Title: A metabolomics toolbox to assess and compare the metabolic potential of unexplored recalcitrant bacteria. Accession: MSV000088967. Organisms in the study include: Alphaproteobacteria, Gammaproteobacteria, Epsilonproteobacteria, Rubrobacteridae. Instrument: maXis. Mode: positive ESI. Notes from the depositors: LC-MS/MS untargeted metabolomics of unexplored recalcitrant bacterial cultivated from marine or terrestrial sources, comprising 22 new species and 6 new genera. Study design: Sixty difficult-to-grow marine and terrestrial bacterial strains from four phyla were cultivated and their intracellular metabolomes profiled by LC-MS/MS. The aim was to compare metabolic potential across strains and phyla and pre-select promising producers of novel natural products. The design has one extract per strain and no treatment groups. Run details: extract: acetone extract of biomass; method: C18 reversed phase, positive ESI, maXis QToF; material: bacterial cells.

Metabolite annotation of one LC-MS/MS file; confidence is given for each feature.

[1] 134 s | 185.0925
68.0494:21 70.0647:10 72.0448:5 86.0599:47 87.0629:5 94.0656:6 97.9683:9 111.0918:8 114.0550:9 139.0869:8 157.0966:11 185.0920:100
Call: Likely formula C8H12N2O3 ([M+H]+, ion C8H13N2O3+). Class: Carboxylic acids and derivatives. Confidence 0.87.
Structure candidates for C8H12N2O3 [M+H]+, most likely first: S,R,R-cyclo(Ala, OHPro), CC1N=C(O)C2CC(O)CN2C1=O: 0.47 | CN1CC(=O)N2CC(O)CC2C1=O: 0.08 | CC1NC(=O)C2C(O)CCN2C1=O (in silico): 0.03 | not listed: 0.42
Peak assignments: 68.0494: C4H6N+ | 70.0647: C4H8N+ | 72.0448: C3H6NO+ | 86.0599: C4H8NO+ loss of C4H5NO2 | 94.0656: C6H8N+ loss of C2H5NO3 | 111.0918: C6H11N2+ loss of C2H2O3 | 114.0550: C5H8NO2+ loss of C3H5NO | 139.0869: C7H11N2O+ loss of CH2O2 | 157.0966: C7H13N2O2+ loss of CO | 185.0920: precursor

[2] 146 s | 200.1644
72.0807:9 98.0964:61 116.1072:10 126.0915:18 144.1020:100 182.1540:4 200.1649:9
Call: The ion is C11H22NO2+. Confidence 0.99.
Peak assignments: 72.0807: C4H10N+ | 98.0964: C6H12N+ | 116.1072: C6H14NO+ loss of C5H8O | 126.0915: C7H12NO+ loss of C4H10O | 144.1020: C7H14NO2+ loss of C4H8 | 182.1540: C11H20NO+ loss of H2O | 200.1649: precursor

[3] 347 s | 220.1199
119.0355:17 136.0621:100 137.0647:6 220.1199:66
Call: Likely formula C10H13N5O ([M+H]+, ion C10H14N5O+). Class: Imidazopyrimidines. Confidence 0.99.
Structure candidates for C10H13N5O [M+H]+, most likely first: Zeatin, CC(=CCNc1nc[nH]c2ncnc1-2)CO: 0.10 | 3-(6-aminopurin-9-yl)cyclopentan-1-ol, Nc1ncnc2c1ncn2C1CCC(O)C1: 0.05 | not listed: 0.85
Peak assignments: 119.0355: C5H3N4+ | 136.0621: C5H6N5+ loss of C5H8O | 220.1199: precursor

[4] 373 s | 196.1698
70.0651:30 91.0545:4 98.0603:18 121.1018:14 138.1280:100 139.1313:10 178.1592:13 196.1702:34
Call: The ion is C12H22NO+. Confidence 1.00.
Peak assignments: 70.0651: C4H8N+ | 91.0545: C7H7+ | 98.0603: C5H8NO+ loss of C7H14 | 121.1018: C9H13+ loss of C3H9NO | 138.1280: C9H16N+ loss of C3H6O | 178.1592: C12H20N+ loss of H2O | 196.1702: precursor

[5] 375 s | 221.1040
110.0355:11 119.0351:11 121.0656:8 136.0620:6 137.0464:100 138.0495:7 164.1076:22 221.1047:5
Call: Likely formula C10H12N4O2 ([M+H]+, ion C10H13N4O2+). Class: Imidazopyrimidines. Confidence 0.94.
Structure candidates for C10H12N4O2 [M+H]+, most likely first: 2-(6-oxo-1H-purin-9-yl)pentanal, CCCC(C=O)n1cnc2c(=O)[nH]cnc21: 0.28 | 9-[(E)-4-hydroxy-3-methylbut-2-enyl]-1H-purin-6-one, CC(=CCn1cnc2c(=O)[nH]cnc21)CO: 0.13 | 2-(6-oxo-1H-purin-7-yl)pentanal, CCCC(C=O)n1cnc2nc[nH]c(=O)c21: 0.09 | 9-(4-oxopentan-2-yl)-1H-purin-6-one, CC(=O)CC(C)n1cnc2c(=O)[nH]cnc21: 0.07 | 7-(4-oxopentan-2-yl)-1H-purin-6-one, CC(=O)CC(C)n1cnc2nc[nH]c(=O)c21: 0.05 | not listed: 0.38
Peak assignments: 110.0355: C4H4N3O+ | 119.0351: C5H3N4+ | 121.0656: C8H9O+ | 137.0464: C5H5N4O+ loss of C5H8O | 221.1047: precursor

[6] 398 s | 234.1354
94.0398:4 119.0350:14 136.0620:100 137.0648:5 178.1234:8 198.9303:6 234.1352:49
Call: Likely formula C11H15N5O ([M+H]+, ion C11H16N5O+). Class: Imidazopyrimidines. Confidence 0.95.
Structure candidates for C11H15N5O [M+H]+, most likely first: 9-(5-ethyloxolan-2-yl)purin-6-amine, CCC1CCC(n2cnc3c(N)ncnc32)O1: 0.04 | 9-[(2R,4S,5R)-4,5-dimethyloxolan-2-yl]purin-6-amine, CC1CC(n2cnc3c(N)ncnc32)OC1C: 0.04 | 9-[(5R)-3,5-dimethyloxolan-2-yl]purin-6-amine, CC1CC(C)C(n2cnc3c(N)ncnc32)O1: 0.03 | not listed: 0.89
Peak assignments: 94.0398: C4H4N3+ | 119.0350: C5H3N4+ | 136.0620: C5H6N5+ loss of C6H10O | 234.1352: precursor

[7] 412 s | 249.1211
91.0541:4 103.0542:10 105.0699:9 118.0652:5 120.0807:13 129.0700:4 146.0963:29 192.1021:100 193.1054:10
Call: Likely formula C11H18N2O3 ([M+Na]+, ion C11H18N2NaO3+). Class: Carboxylic acids and derivatives. This ion alone may not settle the call. Confidence 0.91.
Peak assignments: 91.0541: C7H7+ | 103.0542: C8H7+ | 105.0699: C8H9+ | 118.0652: C8H8N+ | 120.0807: C8H10N+ | 129.0700: C10H9+ | 146.0963: C10H12N+ | 192.1021: C11H14NO2+ loss of H4NNaO

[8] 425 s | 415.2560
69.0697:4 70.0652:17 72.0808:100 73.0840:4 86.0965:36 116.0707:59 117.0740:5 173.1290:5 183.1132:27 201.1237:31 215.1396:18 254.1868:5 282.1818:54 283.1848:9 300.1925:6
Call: Likely formula C19H34N4O6 ([M+H]+, ion C19H35N4O6+). Class: Polypeptides. Confidence 1.00.
Structure candidates for C19H34N4O6 [M+H]+, most likely first: CCC(C)C(N)C(=O)NC(CO)C(=O)NC(C(=O)N1CCCC1C(=O)O)C(C)C (in silico): 0.16 | not listed: 0.84
Peak assignments: 69.0697: C5H9+ | 70.0652: C4H8N+ | 72.0808: C4H10N+ | 86.0965: C5H12N+ | 116.0707: C5H10NO2+ | 173.1290: C8H17N2O2+ | 183.1132: C9H15N2O2+ | 201.1237: C9H17N2O3+ | 215.1396: C10H19N2O3+ | 254.1868: C13H24N3O2+ | 282.1818: C14H24N3O3+ | 300.1925: C14H26N3O4+

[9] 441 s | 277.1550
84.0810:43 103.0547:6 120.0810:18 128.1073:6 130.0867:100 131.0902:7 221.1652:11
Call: Likely formula C15H20N2O3 ([M+H]+, ion C15H21N2O3+). Class: Carboxylic acids and derivatives. Confidence 0.74.
Structure candidates for C15H20N2O3 [M+H]+, most likely first: NC(Cc1ccccc1)C(=O)N1CCCCC1C(=O)O: 0.06 | CC1(C(=O)O)CCCN1C(=O)C(N)Cc1ccccc1: 0.05 | CC(C(=O)O)N1C(=O)C(Cc2ccccc2)NC1(C)C: 0.04 | not listed: 0.85
Peak assignments: 84.0810: C5H10N+ | 103.0547: C8H7+ | 120.0810: C8H10N+ | 128.1073: C7H14NO+ | 130.0867: C6H12NO2+ | 221.1652: C13H21N2O+ loss of C2O2

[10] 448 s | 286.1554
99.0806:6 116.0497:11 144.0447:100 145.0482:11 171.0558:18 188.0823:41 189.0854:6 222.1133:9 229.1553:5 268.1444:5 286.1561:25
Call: Tentative composition C16H20N3O2+. Confidence 0.70.
Peak assignments: 99.0806: C6H11O+ | 116.0497: C8H6N+ | 144.0447: C9H6NO+ | 171.0558: C10H7N2O+ | 188.0823: C10H10N3O+ loss of C6H10O | 268.1444: C16H18N3O+ loss of H2O | 286.1561: precursor

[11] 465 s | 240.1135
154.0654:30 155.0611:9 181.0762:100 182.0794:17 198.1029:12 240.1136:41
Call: Likely formula C14H13N3O ([M+H]+, ion C14H14N3O+). Confidence 0.99.
Structure candidates for C14H13N3O [M+H]+, most likely first: CC(=O)NCc1nccc2c1[nH]c1ccccc12 (in silico): 0.17 | N-[3-(5-cyano-1H-indol-3-yl)prop-2-enyl]acetamide, CC(=O)NCC=Cc1c[nH]c2ccc(C#N)cc12: 0.04 | not listed: 0.79
Peak assignments: 154.0654: C11H8N+ loss of C3H6N2O | 155.0611: C10H7N2+ loss of C4H7NO | 181.0762: C12H9N2+ loss of C2H5NO | 198.1029: C12H12N3+ loss of C2H2O | 240.1136: precursor

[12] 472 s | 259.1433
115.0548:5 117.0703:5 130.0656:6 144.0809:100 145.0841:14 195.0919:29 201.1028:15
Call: Likely formula C15H18N2O2 ([M+H]+, ion C15H19N2O2+). Class: Indoles and derivatives. Confidence 0.97.
Peak assignments: 115.0548: C9H7+ | 117.0703: C9H9+ | 130.0656: C9H8N+ | 144.0809: C10H10N+ | 195.0919: C13H11N2+ loss of C2H8O2 | 201.1028: C12H13N2O+ loss of C3H6O
